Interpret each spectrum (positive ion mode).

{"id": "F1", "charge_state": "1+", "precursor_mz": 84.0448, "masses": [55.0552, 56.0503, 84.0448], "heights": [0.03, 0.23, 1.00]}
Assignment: No confident match or formula. Retention 132 s. Energy setting: 30.

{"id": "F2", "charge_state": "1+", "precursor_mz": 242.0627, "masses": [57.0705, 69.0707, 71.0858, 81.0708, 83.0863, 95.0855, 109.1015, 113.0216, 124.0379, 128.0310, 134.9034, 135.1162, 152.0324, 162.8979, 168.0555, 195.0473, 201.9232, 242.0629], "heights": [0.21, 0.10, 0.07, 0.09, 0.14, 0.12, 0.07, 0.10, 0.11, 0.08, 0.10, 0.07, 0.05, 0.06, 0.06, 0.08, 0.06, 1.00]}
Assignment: Ion C8H13NNaO6+, likely [M+Na]+ of C8H13NO6; structure open. Likely class: Carboxylic acids and derivatives. This ion alone may not settle the call. (p = 0.93). Retention 131 s. Energy setting: 30.

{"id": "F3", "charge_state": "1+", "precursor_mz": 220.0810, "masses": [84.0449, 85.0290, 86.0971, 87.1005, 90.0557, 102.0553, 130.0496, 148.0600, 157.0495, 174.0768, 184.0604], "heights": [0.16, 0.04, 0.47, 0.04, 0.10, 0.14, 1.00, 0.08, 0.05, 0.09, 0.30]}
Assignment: Fragment formulas: 184.0604 C8H10NO4+, 130.0496 C5H8NO3+, 102.0553 C4H8NO2+, 90.0557 C3H8NO2+, 86.0971 C5H12N+, 84.0449 C4H6NO+. Ion C8H14NO6+, likely [M+H]+ of C8H13NO6; structure open. Likely class: Carboxylic acids and derivatives. (p = 0.98). Retention 132 s. Energy setting: 30.
Possible structures for C8H13NO6 [M+H]+ (probability): N-lactoylglutamic acid, CC(O)C(=O)NC(CCC(=O)O)C(=O)O: 0.49; other: 0.51

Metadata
Organism or sample type: Homo sapiens
Acquired on: Agilent 6545 QTOF
Preparation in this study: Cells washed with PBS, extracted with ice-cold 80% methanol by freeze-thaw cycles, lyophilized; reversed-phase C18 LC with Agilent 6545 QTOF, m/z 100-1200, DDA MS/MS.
Strain: MDA-MB-231
Extract: 80% methanol
Genotype: control (empty vector)
Material: breast cancer cells
Run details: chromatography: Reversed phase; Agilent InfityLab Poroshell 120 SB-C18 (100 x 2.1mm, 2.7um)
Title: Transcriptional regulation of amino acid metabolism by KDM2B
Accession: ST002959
